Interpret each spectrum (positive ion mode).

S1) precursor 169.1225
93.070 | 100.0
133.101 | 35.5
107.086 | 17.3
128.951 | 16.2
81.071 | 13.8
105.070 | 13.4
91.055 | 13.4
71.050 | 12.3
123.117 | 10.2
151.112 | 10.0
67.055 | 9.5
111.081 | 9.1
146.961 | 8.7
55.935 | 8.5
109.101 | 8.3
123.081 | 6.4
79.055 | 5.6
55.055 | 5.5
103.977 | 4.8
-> Ion C10H17O2+, likely [M+H]+ of C10H16O2; structure open. RT = 376 s.
Peak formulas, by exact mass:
55.055 C4H7+
67.055 C5H7+
71.050 C4H7O+ loss of C6H10O
79.055 C6H7+ loss of C4H10O2
81.071 C6H9+ loss of C4H8O2
91.055 C7H7+ loss of C3H10O2
93.070 C7H9+ loss of C3H8O2
105.070 C8H9+ loss of C2H8O2
107.086 C8H11+ loss of C2H6O2
109.101 C8H13+ loss of C2H4O2
111.081 C7H11O+ loss of C3H6O
123.081 C8H11O+ loss of C2H6O
123.117 C9H15+ loss of CH2O2
133.101 C10H13+ loss of 2 H2O
151.112 C10H15O+ loss of H2O

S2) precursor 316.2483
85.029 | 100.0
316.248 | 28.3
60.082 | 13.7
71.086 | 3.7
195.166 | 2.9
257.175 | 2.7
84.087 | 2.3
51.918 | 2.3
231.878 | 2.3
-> CAR 10:0, C17H33NO4, [M+H]+; acylcarnitine by its class-specific fragments. RT = 379 s.
Peak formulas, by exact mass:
60.082 C3H10N+
85.029 C4H5O2+
316.248 C17H34NO4+ precursor

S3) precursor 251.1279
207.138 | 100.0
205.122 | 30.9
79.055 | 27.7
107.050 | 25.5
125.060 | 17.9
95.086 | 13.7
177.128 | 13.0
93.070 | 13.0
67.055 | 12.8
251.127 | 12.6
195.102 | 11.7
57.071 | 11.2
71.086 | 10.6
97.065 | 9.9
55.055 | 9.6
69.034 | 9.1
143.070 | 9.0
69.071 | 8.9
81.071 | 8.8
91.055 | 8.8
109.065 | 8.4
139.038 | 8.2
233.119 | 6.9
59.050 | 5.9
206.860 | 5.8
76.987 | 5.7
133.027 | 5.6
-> The ion is C14H19O4+. RT = 384 s.
Peak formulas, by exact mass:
55.055 C4H7+
57.071 C4H9+
59.050 C3H7O+
67.055 C5H7+
69.034 C4H5O+
69.071 C5H9+
71.086 C5H11+
76.987 CHO4+
79.055 C6H7+
81.071 C6H9+
91.055 C7H7+
93.070 C7H9+
95.086 C7H11+
97.065 C6H9O+
107.050 C7H7O+
109.065 C7H9O+
125.060 C7H9O2+
143.070 C7H11O3+
177.128 C12H17O+ loss of C2H2O3
195.102 C11H15O3+ loss of C3H4O
207.138 C13H19O2+ loss of CO2
233.119 C14H17O3+ loss of H2O
251.127 C14H19O4+ precursor

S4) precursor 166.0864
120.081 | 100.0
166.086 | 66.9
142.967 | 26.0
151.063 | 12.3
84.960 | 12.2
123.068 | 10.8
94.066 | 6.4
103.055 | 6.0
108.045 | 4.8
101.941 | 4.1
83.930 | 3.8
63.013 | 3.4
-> The ion is C9H12NO2+. RT = 394 s.
Peak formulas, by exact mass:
94.066 C6H8N+ loss of C3H4O2
103.055 C8H7+ loss of CH5NO2
108.045 C6H6NO+ loss of C3H6O
120.081 C8H10N+ loss of CH2O2
123.068 C7H9NO+•
151.063 C8H9NO2+•
166.086 C9H12NO2+ precursor
Candidates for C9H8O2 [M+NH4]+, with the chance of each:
0.30 Cinnamic acid, O=C(O)C=Cc1ccccc1
0.70 not listed

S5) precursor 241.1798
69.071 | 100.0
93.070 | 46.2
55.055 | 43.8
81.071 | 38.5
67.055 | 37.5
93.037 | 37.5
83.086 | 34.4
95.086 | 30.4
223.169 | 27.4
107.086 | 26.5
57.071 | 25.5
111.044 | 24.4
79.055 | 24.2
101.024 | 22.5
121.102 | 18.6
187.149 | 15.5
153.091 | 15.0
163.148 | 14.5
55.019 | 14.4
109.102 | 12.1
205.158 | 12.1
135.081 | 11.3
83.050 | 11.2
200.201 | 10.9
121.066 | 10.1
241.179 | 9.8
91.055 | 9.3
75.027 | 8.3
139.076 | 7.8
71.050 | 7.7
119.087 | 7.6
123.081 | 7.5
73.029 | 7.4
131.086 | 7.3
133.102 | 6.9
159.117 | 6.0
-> The ion is C14H25O3+. RT = 394 s.
Peak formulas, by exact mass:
55.019 C3H3O+
55.055 C4H7+
57.071 C4H9+
67.055 C5H7+
69.071 C5H9+
71.050 C4H7O+
73.029 C3H5O2+
79.055 C6H7+
81.071 C6H9+
83.050 C5H7O+
83.086 C6H11+
91.055 C7H7+
93.070 C7H9+
95.086 C7H11+
101.024 C4H5O3+
107.086 C8H11+
109.102 C8H13+
111.044 C6H7O2+
119.087 C9H11+
121.066 C8H9O+
121.102 C9H13+
123.081 C8H11O+
131.086 C10H11+
139.076 C8H11O2+
153.091 C9H13O2+ loss of C5H12O
159.117 C12H15+ loss of C2H10O3
163.148 C12H19+ loss of C2H6O3
187.149 C14H19+ loss of 3 H2O
241.179 C14H25O3+ precursor

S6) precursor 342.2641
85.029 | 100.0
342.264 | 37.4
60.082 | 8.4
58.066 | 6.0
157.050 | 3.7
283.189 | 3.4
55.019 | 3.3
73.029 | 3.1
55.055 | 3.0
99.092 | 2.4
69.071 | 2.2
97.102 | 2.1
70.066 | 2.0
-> The ion is C19H36NO4+. RT = 402 s.
Peak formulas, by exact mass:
58.066 C3H8N+
60.082 C3H10N+
85.029 C4H5O2+
342.264 C19H36NO4+ precursor

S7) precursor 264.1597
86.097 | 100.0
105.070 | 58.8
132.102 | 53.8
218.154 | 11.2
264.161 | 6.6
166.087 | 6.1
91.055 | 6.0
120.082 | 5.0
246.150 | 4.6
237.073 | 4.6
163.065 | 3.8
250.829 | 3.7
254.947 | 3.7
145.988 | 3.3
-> Ion C15H22NO3+, likely [M+H]+ of C15H21NO3; structure open. RT = 411 s.
Peak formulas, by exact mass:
86.097 C5H12N+
91.055 C7H7+
105.070 C8H9+
120.082 C8H10N+
132.102 C6H14NO2+
166.087 C9H12NO2+ loss of C6H10O
246.150 C15H20NO2+ loss of H2O
264.161 C15H22NO3+ precursor

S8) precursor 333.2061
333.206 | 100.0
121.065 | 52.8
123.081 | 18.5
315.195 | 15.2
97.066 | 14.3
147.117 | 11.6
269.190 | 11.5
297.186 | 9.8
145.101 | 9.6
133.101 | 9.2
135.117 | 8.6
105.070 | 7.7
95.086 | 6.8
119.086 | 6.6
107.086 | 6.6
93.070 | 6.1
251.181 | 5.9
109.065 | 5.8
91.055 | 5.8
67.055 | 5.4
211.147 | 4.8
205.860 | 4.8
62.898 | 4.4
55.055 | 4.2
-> The ion is C20H29O4+. RT = 412 s.
Peak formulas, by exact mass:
55.055 C4H7+
67.055 C5H7+
91.055 C7H7+
93.070 C7H9+
95.086 C7H11+
97.066 C6H9O+
105.070 C8H9+
107.086 C8H11+
109.065 C7H9O+
119.086 C9H11+
121.065 C8H9O+
123.081 C8H11O+
133.101 C10H13+
135.117 C10H15+
145.101 C11H13+
147.117 C11H15+
251.181 C19H23+ loss of CH6O4
269.190 C19H25O+ loss of CH2O2 + H2O
297.186 C20H25O2+ loss of 2 H2O
333.206 C20H29O4+ precursor

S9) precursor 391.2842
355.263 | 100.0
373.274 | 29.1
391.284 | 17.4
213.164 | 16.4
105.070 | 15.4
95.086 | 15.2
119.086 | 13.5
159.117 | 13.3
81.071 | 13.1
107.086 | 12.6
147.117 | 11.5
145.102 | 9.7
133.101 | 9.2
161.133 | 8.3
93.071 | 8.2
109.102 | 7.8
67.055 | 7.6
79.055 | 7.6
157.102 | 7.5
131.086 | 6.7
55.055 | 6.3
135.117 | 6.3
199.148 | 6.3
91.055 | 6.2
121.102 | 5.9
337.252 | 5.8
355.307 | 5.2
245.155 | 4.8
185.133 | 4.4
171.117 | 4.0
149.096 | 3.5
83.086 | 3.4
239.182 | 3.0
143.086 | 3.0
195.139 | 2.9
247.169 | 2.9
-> [M+H-H2O]+ of cholic acid (C24H40O5); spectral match. OC1CC2CC(O)CCC2(C)C2CC(O)C3(C)C(C(C)CCC(=O)O)CCC3C12. RT = 435 s.
Peak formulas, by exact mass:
55.055 C4H7+
67.055 C5H7+
79.055 C6H7+
81.071 C6H9+
83.086 C6H11+
91.055 C7H7+
93.071 C7H9+
95.086 C7H11+
105.070 C8H9+
107.086 C8H11+
109.102 C8H13+
119.086 C9H11+
121.102 C9H13+
131.086 C10H11+
133.101 C10H13+
135.117 C10H15+
143.086 C11H11+
145.102 C11H13+
147.117 C11H15+
157.102 C12H13+
159.117 C12H15+
161.133 C12H17+
171.117 C13H15+
185.133 C14H17+
199.148 C15H19+
213.164 C16H21+
245.155 C16H21O2+
373.274 C24H37O3+ loss of H2O
391.284 C24H39O4+ precursor

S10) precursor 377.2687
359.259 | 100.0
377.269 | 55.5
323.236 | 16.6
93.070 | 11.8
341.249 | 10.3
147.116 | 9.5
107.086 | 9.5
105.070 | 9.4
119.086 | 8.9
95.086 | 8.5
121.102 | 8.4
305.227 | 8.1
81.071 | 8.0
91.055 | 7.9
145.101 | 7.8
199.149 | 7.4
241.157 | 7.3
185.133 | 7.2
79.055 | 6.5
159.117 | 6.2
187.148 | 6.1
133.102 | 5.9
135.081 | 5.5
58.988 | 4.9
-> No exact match. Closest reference: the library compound, COC(=O)CCC(C)C1CCC2C3CC(=O)C4CC(O)CCC4(C)C3CCC12C ([M+H]+ 405.2999), shifted by -28.0313 (-C2H4). So [M+H]+ of C23H36O4. Treat the relationship as a lead only. RT = 464 s.
Peak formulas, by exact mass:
79.055 C6H7+
81.071 C6H9+
91.055 C7H7+
93.070 C7H9+
95.086 C7H11+
105.070 C8H9+
107.086 C8H11+
119.086 C9H11+
121.102 C9H13+
133.102 C10H13+
135.081 C9H11O+
145.101 C11H13+
159.117 C12H15+
185.133 C14H17+
187.148 C14H19+
199.149 C15H19+
341.249 C23H33O2+ loss of 2 H2O
359.259 C23H35O3+ loss of H2O
377.269 C23H37O4+ precursor

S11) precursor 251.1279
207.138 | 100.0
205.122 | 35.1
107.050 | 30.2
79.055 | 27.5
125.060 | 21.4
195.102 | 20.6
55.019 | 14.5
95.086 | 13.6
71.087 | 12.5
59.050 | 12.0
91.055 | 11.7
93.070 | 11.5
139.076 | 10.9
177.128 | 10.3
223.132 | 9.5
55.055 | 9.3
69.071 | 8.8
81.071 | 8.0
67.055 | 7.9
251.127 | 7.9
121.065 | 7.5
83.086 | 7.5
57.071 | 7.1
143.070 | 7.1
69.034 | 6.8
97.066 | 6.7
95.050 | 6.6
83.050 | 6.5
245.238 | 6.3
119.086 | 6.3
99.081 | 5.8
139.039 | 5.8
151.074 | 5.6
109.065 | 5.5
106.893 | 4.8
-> The ion is C14H19O4+. RT = 477 s.
Peak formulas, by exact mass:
55.019 C3H3O+
55.055 C4H7+
57.071 C4H9+
59.050 C3H7O+
67.055 C5H7+
69.034 C4H5O+
69.071 C5H9+
71.087 C5H11+
79.055 C6H7+
81.071 C6H9+
83.050 C5H7O+
83.086 C6H11+
91.055 C7H7+
93.070 C7H9+
95.050 C6H7O+
95.086 C7H11+
97.066 C6H9O+
99.081 C6H11O+
107.050 C7H7O+
109.065 C7H9O+
119.086 C9H11+
121.065 C8H9O+
125.060 C7H9O2+
139.039 C7H7O3+
139.076 C8H11O2+
143.070 C7H11O3+
177.128 C12H17O+ loss of C2H2O3
195.102 C11H15O3+ loss of C3H4O
205.122 C13H17O2+ loss of CH2O2
207.138 C13H19O2+ loss of CO2
251.127 C14H19O4+ precursor

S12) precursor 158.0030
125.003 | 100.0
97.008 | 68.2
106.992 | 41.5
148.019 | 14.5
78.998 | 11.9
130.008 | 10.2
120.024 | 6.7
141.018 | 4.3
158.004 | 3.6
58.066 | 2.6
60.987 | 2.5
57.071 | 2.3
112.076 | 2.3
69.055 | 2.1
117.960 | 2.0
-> No confident match or formula. RT = 502 s

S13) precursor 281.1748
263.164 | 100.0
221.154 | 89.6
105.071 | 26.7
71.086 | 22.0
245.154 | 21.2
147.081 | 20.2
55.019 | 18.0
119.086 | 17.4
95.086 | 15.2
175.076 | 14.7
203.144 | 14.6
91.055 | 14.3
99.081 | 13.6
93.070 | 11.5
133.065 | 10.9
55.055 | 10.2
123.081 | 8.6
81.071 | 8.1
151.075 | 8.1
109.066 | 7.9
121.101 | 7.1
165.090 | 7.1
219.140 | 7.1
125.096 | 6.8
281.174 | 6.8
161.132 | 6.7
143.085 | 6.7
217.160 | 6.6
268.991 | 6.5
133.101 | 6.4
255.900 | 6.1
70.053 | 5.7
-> The ion is C16H25O4+. RT = 506 s.
Peak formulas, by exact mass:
55.019 C3H3O+
55.055 C4H7+
71.086 C5H11+
81.071 C6H9+
91.055 C7H7+
93.070 C7H9+
95.086 C7H11+
99.081 C6H11O+
105.071 C8H9+
109.066 C7H9O+
119.086 C9H11+
121.101 C9H13+
123.081 C8H11O+
125.096 C8H13O+
133.065 C9H9O+
133.101 C10H13+
143.085 C11H11+
147.081 C10H11O+
151.075 C9H11O2+
161.132 C12H17+
203.144 C14H19O+ loss of C2H6O3
217.160 C15H21O+ loss of CH2O2 + H2O
245.154 C16H21O2+ loss of 2 H2O
263.164 C16H23O3+ loss of H2O
281.174 C16H25O4+ precursor

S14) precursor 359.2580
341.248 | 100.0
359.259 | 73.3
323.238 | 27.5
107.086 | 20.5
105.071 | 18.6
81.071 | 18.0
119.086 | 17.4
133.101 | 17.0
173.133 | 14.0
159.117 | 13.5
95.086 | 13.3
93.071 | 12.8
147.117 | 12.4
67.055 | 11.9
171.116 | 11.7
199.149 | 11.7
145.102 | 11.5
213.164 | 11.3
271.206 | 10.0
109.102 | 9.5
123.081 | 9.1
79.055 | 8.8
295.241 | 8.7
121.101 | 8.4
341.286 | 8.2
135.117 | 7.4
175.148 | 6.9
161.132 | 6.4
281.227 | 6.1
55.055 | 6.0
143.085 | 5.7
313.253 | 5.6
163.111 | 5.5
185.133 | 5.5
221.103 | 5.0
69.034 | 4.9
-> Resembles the [M+H-H2O]+ spectrum of Deoxycholic acid (CC(CCC(=O)O)C1CCC2C3CCC4CC(O)CCC4(C)C3CC(O)C12C, m/z 375.2894); the precursor differs by -CH4. Ion formula C23H35O3+. The link is tentative. RT = 518 s.
Peak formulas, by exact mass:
55.055 C4H7+
67.055 C5H7+
69.034 C4H5O+
79.055 C6H7+
81.071 C6H9+
93.071 C7H9+
95.086 C7H11+
105.071 C8H9+
107.086 C8H11+
109.102 C8H13+
119.086 C9H11+
121.101 C9H13+
133.101 C10H13+
135.117 C10H15+
143.085 C11H11+
145.102 C11H13+
147.117 C11H15+
159.117 C12H15+
161.132 C12H17+
173.133 C13H17+
175.148 C13H19+
185.133 C14H17+
199.149 C15H19+
323.238 C23H31O+ loss of 2 H2O
341.248 C23H33O2+ loss of H2O
359.259 C23H35O3+ precursor

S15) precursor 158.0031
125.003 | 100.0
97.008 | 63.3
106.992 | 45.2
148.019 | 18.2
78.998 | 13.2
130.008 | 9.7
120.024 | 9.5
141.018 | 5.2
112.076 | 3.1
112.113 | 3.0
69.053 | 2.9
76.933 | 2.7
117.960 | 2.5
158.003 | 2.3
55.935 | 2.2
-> No confident match or formula. RT = 522 s

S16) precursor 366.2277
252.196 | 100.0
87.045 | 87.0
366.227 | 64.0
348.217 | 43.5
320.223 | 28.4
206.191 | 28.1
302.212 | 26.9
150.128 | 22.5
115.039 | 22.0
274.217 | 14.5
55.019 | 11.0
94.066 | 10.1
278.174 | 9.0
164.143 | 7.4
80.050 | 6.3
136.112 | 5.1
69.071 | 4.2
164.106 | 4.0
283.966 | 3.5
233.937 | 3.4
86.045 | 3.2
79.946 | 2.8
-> The ion is C20H32NO5+. RT = 568 s.
Peak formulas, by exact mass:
55.019 C3H3O+
69.071 C5H9+
80.050 C5H6N+
87.045 C4H7O2+
94.066 C6H8N+
115.039 C5H7O3+
136.112 C9H14N+
150.128 C10H16N+
164.143 C11H18N+
206.191 C14H24N+
252.196 C15H26NO2+
274.217 C18H28NO+ loss of C2H4O4
302.212 C19H28NO2+ loss of CH2O2 + H2O
320.223 C19H30NO3+ loss of CH2O2
348.217 C20H30NO4+ loss of H2O
366.227 C20H32NO5+ precursor

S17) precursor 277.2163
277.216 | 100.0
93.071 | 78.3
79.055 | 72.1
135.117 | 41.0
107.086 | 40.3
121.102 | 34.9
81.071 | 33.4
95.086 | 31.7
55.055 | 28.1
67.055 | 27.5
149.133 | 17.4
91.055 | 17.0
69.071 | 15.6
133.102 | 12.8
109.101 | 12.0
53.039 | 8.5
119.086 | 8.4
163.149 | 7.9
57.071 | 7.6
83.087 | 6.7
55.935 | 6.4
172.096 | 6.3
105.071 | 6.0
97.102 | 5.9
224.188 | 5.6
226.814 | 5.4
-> The ion is C18H29O2+. Likely class: Fatty Acyls. RT = 600 s.
Peak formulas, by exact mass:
53.039 C4H5+
55.055 C4H7+
57.071 C4H9+
67.055 C5H7+
69.071 C5H9+
79.055 C6H7+
81.071 C6H9+
83.087 C6H11+
91.055 C7H7+
93.071 C7H9+
95.086 C7H11+
97.102 C7H13+
105.071 C8H9+
107.086 C8H11+
109.101 C8H13+
119.086 C9H11+
121.102 C9H13+
133.102 C10H13+
135.117 C10H15+
149.133 C11H17+
163.149 C12H19+
277.216 C18H29O2+ precursor

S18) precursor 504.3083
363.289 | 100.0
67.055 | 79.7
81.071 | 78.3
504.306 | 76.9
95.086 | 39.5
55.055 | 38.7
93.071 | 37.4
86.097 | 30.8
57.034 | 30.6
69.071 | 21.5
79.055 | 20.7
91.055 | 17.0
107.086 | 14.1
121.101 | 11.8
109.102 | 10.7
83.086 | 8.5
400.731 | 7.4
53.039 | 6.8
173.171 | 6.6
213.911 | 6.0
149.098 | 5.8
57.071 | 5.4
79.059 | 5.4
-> Fragments are those of a lysophosphatidylethanolamine. Mass fits LPE 20:3, C25H46NO7P, as [M+H]+. RT = 613 s.
Peak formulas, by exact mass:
53.039 C4H5+
55.055 C4H7+
57.034 C3H5O+
57.071 C4H9+
67.055 C5H7+
69.071 C5H9+
79.055 C6H7+
81.071 C6H9+
83.086 C6H11+
91.055 C7H7+
93.071 C7H9+
95.086 C7H11+
107.086 C8H11+
109.102 C8H13+
121.101 C9H13+
504.306 C25H47NO7P+ precursor

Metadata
Source: Mus musculus domesticus
Acquired on: Q Exactive
Study design: Mouse serum was profiled by metabolomics to see effects of prebiotic feeding for 3 weeks or a 3-day antibiotic treatment.
Material: serum
Data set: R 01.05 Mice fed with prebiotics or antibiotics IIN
